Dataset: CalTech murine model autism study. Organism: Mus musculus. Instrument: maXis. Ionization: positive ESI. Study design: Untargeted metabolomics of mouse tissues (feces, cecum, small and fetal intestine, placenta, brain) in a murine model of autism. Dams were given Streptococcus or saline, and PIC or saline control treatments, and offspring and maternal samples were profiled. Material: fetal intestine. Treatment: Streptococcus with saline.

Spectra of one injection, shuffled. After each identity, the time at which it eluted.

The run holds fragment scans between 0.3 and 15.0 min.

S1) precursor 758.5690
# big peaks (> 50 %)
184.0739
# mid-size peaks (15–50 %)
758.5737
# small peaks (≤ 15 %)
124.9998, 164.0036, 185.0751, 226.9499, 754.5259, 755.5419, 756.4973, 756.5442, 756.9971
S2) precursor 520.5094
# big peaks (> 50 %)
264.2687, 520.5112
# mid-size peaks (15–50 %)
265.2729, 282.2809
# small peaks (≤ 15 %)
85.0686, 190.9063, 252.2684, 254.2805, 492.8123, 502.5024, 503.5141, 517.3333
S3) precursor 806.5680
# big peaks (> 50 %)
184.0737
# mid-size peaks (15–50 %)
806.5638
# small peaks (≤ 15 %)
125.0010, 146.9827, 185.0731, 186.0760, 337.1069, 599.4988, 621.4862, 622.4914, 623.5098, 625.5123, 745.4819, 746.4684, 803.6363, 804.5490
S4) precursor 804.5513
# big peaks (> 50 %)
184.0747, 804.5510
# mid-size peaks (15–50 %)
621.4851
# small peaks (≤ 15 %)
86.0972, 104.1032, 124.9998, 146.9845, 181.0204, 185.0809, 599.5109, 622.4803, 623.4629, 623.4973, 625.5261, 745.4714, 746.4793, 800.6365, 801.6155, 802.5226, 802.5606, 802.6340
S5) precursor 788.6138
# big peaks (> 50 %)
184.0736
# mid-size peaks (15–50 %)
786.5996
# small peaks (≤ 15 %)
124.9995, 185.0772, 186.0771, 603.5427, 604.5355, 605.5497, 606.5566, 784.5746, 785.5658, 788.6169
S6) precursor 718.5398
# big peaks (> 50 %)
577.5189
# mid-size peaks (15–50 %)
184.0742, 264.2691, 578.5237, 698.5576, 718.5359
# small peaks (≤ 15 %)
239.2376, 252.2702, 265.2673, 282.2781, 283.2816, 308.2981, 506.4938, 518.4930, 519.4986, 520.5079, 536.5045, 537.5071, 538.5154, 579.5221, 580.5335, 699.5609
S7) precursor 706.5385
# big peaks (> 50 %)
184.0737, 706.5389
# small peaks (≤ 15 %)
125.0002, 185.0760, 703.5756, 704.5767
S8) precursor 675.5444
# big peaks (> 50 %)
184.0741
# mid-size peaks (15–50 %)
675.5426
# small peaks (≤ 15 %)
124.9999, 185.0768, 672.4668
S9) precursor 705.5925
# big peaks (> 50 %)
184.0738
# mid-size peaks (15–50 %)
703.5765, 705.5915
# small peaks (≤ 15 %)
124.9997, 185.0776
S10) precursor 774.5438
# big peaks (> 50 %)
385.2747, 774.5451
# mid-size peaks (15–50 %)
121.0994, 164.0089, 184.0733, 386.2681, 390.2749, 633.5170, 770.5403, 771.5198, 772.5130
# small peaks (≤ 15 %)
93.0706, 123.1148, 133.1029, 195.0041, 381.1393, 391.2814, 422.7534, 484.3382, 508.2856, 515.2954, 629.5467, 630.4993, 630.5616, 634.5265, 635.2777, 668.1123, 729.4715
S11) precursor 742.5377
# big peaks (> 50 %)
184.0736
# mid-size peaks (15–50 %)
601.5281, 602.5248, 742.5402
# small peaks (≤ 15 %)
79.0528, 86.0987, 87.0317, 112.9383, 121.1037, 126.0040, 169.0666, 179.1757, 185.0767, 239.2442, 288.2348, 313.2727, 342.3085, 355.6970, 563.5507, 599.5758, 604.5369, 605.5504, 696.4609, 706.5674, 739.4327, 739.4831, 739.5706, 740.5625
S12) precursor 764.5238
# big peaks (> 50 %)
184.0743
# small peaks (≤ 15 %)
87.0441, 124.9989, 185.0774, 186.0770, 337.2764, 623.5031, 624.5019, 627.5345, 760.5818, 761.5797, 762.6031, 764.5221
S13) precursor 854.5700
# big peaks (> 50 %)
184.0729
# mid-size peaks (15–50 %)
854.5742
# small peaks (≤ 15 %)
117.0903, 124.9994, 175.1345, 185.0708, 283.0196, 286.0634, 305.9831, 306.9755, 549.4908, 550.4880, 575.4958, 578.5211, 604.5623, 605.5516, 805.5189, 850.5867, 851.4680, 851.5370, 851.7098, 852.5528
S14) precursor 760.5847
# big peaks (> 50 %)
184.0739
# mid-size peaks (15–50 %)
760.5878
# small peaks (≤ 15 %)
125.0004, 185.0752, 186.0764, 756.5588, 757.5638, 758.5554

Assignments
S1 (758.5690): [M+H]+ of PC 34:2, C42H80NO8P (rule-based lipid annotation). It comes off at 14.61 min.
S2 (520.5094): Fragments: 264.2687 C18H34N+, 252.2684 C17H34N+. Level 3: Cer 18:1;O2/16:0 | C34H67NO3 | [M+H-H2O]+. Double-bond positions are not determined. It comes off at 13.64 min.
S3 (806.5680): Likely formula C46H80NO8P ([M+H]+, ion C46H81NO8P+). Likely class: Glycerophospholipids. It comes off at 11.42 min.
S4 (804.5513): [M+H]+ of PC 38:7, C46H78NO8P. Estimated probability 0.92. It comes off at 11.49 min.
S5 (788.6138): [M+H]+ of PC 36:1, C44H86NO8P (rule-based lipid annotation). It comes off at 11.42 min.
S6 (718.5398): The ion is C39H77NO8P+. Likely class: Glycerophospholipids. It comes off at 12.15 min.
S7 (706.5385): [M+H]+ of PC 30:0, C38H76NO8P (rule-based lipid annotation). It comes off at 11.34 min.
S8 (675.5444): Fragments are those of a sphingomyelin. Mass fits SM 32:1;O2, C37H75N2O6P, as [M+H]+. It comes off at 11.29 min.
S9 (705.5925): Fragments are those of a sphingomyelin. Mass fits SM 34:0;O2, C39H81N2O6P, as [M+H]+. It comes off at 10.73 min.
S10 (774.5438): The ion is C45H77NO7P+. Likely class: Glycerophospholipids. It comes off at 13.66 min.
S11 (742.5377): The ion is C41H77NO8P+. Likely class: Glycerophospholipids. It comes off at 11.15 min.
S12 (764.5238): The ion is best explained as C43H75NO8P+. It comes off at 12.35 min.
S13 (854.5700): Fragments are those of a phosphatidylcholine. Mass fits PC 42:10, C50H80NO8P, as [M+H]+. It comes off at 12.39 min.
S14 (760.5847): Level 3: PC 34:1 | C42H82NO8P | [M+H]+. Only the total of carbons and double bonds is known. It comes off at 10.15 min.
